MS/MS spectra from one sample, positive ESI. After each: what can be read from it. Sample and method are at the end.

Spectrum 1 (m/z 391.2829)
309.256[100.0] C23H33+ loss of CH6O4,355.262[55.8] C24H35O2+ loss of 2 H2O,145.101[50.6] C11H13+,337.251[24.5] C24H33O+ loss of 3 H2O,199.148[21.7] C15H19+,149.132[21.6] C11H17+,215.178[19.1] C16H23+,213.163[19.0] C16H21+,310.259[16.4],201.164[15.0] C15H21+,147.116[13.5] C11H15+,356.265[10.7],159.117[10.5] C12H15+,227.180[10.5] C17H23+,107.085[10.3] C8H11+,161.132[9.8] C12H17+,133.101[9.1] C10H13+,131.086[8.6] C10H11+
ID: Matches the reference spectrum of 12-Ketolithocholic acid. Formula C24H38O4, ion [M+H]+, structure C1CC2(C)C(CCC3C2CC(=O)C2(C)C(C(C)CCC(=O)O)CCC32)CC1O. No standard was run, so an isomer is possible. It comes off at 366 s.

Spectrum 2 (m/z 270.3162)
270.316[100.0] C18H40N+ precursor,186.222[37.0] C12H28N+ loss of C6H12,184.207[3.8] C12H26N+ loss of C6H14,123.081[2.1],102.128[1.9] C6H16N+,187.225[1.8]
ID: The ion is C18H40N+. Likely class: Organonitrogen compounds. (p = 1.00). It comes off at 402 s.

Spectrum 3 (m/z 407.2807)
353.250[100.0] C24H33O2+ loss of 3 H2O,243.139[82.1],307.243[78.8] C23H31+,213.165[57.9] C16H21+,335.238[38.9] C24H31O+ loss of H8O4,197.133[37.7] C15H17+,199.149[29.1] C15H19+,147.118[25.4] C11H15+,145.102[24.4] C11H13+,354.253[23.3],225.164[21.8],227.145[20.8],245.155[18.9] C16H21O2+,371.259[18.1] C24H35O3+ loss of 2 H2O,308.249[17.4],159.117[17.4] C12H15+,211.149[16.9] C16H19+,157.103[16.7] C12H13+
ID: Putatively 3-alpha-7-beta-12-keto (C24H38O5, [M+H]+): CC(CCC(=O)O)C1CCC2C3C(O)CC4CC(O)CCC4(C)C3CC(=O)C12C. (Lipids and lipid-like molecules > Steroids and steroid derivatives). It comes off at 324 s.

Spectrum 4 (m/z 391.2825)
147.117[100.0] C11H15+,325.251[86.4],309.257[83.3] C23H33+ loss of CH6O4,145.101[78.1] C11H13+,199.147[50.1] C15H19+,355.261[48.0] C24H35O2+ loss of 2 H2O,213.162[37.1] C16H21+,133.101[31.3] C10H13+,201.162[27.4],161.133[26.4] C12H17+,353.245[26.4],215.177[25.6],149.133[23.8] C11H17+,159.115[23.2],326.253[23.1],211.146[23.0],185.132[22.6] C14H17+,307.242[22.0]
ID: Tentative: 12-Ketolithocholic acid (C24H38O4, [M+H]+), CC(CCC(=O)O)C1CCC2C3CCC4CC(O)CCC4(C)C3CC(=O)C12C, or a close isomer. It comes off at 371 s.

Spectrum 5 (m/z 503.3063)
133.086[100.0] C6H13O3+ (piece *CCOCCOCCO),89.060[77.4] C4H9O2+ (piece *CCOCCO),177.112[23.0] C8H17O4+ (piece *CCOCCOCCOCCO),134.090[11.5],180.102[9.7],87.044[9.4] C4H7O2+,86.096[8.8],120.079[7.1],131.073[6.0],173.124[5.7],283.116[5.3],110.070[4.9],129.101[4.9],136.074[4.5],90.064[4.3],84.082[4.1],123.042[4.0]
ID: undecaethylene glycol, OCCOCCOCCOCCOCCOCCOCCOCCOCCOCCOCCO; C22H46O12, [M+H]+. No standard was run. Likely class: Organooxygen compounds. (p = 0.92). It comes off at 223 s.
Ranked candidates for C22H46O12 [M+H]+: 92% undecaethylene glycol, OCCOCCOCCOCCOCCOCCOCCOCCOCCOCCOCCO; 8% none of these

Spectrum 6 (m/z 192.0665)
146.060[100.0] C9H8NO+ loss of CH2O2,128.050[78.9] C9H6N+ loss of CH2O2 + H2O,132.044[18.1] C8H6NO+ (piece *C1C(O)=Nc2ccccc21),107.049[9.5],135.044[8.9],118.067[7.1] C8H8N+ loss of C2H2O3,147.063[6.8],129.052[5.4],79.056[4.9]
ID: Neutral formula C10H9NO3 ([M+H]+); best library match (2-oxo-2,3-dihydro-1H-indol-3-yl)acetic acid, SMILES O=C(O)CC1C(O)=Nc2ccccc21. (Organoheterocyclic compounds / Indoles and derivatives). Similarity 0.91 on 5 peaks. It comes off at 171 s.

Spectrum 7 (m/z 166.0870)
120.081[100.0] C8H10N+ phenylalanine immonium,103.055[91.1] C8H7+ loss of CH5NO2,104.059[14.2],121.083[12.1],93.071[11.4] C7H9+ (piece *Cc1ccccc1),91.054[7.1] C7H7+ benzyl/tropylium,77.040[6.6],84.958[5.1],102.045[4.9]
ID: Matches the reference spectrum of Phenylalanine. Formula C9H11NO2, ion [M+H]+, structure NC(Cc1ccccc1)C(=O)O. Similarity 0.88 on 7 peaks. It comes off at 27 s.

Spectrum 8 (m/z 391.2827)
309.256[100.0] C23H33+ loss of CH6O4,145.101[67.2] C11H13+,355.262[49.0] C24H35O2+ loss of 2 H2O,215.178[24.2] C16H23+,199.148[24.0] C15H19+,149.132[23.9] C11H17+,337.251[23.5] C24H33O+ loss of 3 H2O,201.163[20.2] C15H21+,213.163[20.0] C16H21+,310.260[19.8],147.116[15.2] C11H15+,159.116[15.2] C12H15+,227.178[14.4] C17H23+,161.132[13.5] C12H17+,133.100[10.2] C10H13+,319.241[10.2] C24H31+ loss of H8O4,356.265[9.9],245.152[9.4] C16H21O2+
ID: Level 2: 12-Ketolithocholic acid | C24H38O4 | [M+H]+ | CC(CCC(=O)O)C1CCC2C3CCC4CC(O)CCC4(C)C3CC(=O)C12C. It comes off at 368 s.

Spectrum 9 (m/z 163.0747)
105.034[100.0] C7H5O+ loss of C3H6O,77.038[29.5] C6H5+ loss of C4H6O2,95.049[10.5] C6H7O+ loss of C4H4O,106.036[10.3]
ID: The ion is C10H11O2+. (p = 1.00). It comes off at 300 s.
Ranked candidates: 20% Allyl benzoate, C=CCOC(=O)c1ccccc1 as [M+H]+; 11% Benzoylacetone, CC(=O)CC(=O)c1ccccc1 as [M+H]+; 6% 3-hydroxypropyl benzoate, O=C(OCCCO)c1ccccc1 as [M+H-H2O]+; 63% none of these

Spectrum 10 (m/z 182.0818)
91.055[100.0] C7H7+ benzyl/tropylium,119.050[48.7] C8H7O+ loss of CH5NO2,136.076[42.0] C8H10NO+ tyrosine immonium,123.045[36.6],95.050[31.9] C6H7O+ (piece *c1ccc(O)cc1),107.050[17.4] C7H7O+ hydroxybenzyl,77.039[10.1] C6H5+ phenyl,92.058[6.7],147.043[5.3] C9H7O2+ loss of H2O + NH3,118.066[5.3],123.080[4.9],103.055[4.4],120.054[4.2],109.066[4.0] C7H9O+ (piece *Cc1ccc(O)cc1)
ID: C9H11NO3, seen as [M+H]+. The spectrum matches Tyrosine, NC(Cc1ccc(O)cc1)C(=O)O (MSI level 2). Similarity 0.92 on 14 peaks. It comes off at 19 s.

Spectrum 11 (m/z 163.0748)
105.034[100.0] C7H5O+ loss of C3H6O,77.039[34.2] C6H5+ loss of C4H6O2,95.050[10.2] C6H7O+ loss of C4H4O,106.036[8.8]
ID: Ion C10H11O2+, likely [M+H]+ of C10H10O2; structure open. (p = 0.98). It comes off at 305 s.
Ranked candidates for C10H10O2 [M+H]+: 39% Benzoylacetone, CC(=O)CC(=O)c1ccccc1; 11% 1-(7-methoxycyclohepta-1,3,4,6-tetraen-1-yl)ethanone, COC1=CC=C=CC=C1C(C)=O; 6% cyclopropyl benzoate, O=C(OC1CC1)c1ccccc1; 5% Allyl benzoate, C=CCOC(=O)c1ccccc1; 39% none of these

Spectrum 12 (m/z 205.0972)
118.066[100.0] C8H8N+ (piece *c1c[nH]c2ccccc12),146.060[76.1] C9H8NO+ loss of C2H5NO,144.080[40.0] C10H10N+ loss of CH3NO2,143.073[31.5],132.081[29.6] C9H10N+ (piece *Cc1c[nH]c2ccccc12),115.055[22.8] C9H7+ loss of C2H6N2O2,142.065[20.9] C10H8N+ loss of CH5NO2,130.066[16.5] C9H8N+ indolylmethyl (quinolinium),117.060[15.5],170.061[12.4] C11H8NO+ loss of H2O + NH3,159.094[12.3],188.070[10.8] C11H10NO2+ loss of NH3,91.055[9.3] C7H7+,119.068[8.8],160.079[4.0]
ID: Neutral formula C11H12N2O2 ([M+H]+); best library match Tryptophan, SMILES NC(Cc1c[nH]c2ccccc12)C(=O)O. Class: Indoles and derivatives. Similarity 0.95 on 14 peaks. It comes off at 53 s.

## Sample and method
Source: Homo sapiens
MS platform: maXis
Preparation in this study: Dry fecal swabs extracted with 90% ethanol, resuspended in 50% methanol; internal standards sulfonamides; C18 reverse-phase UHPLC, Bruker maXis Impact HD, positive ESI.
This injection: extract: 90% ethanol, resuspended in 50% methanol; material: feces (swab extract); method: C18 RP-UHPLC, positive ESI, Bruker maXis Impact HD
Dataset: feeding study
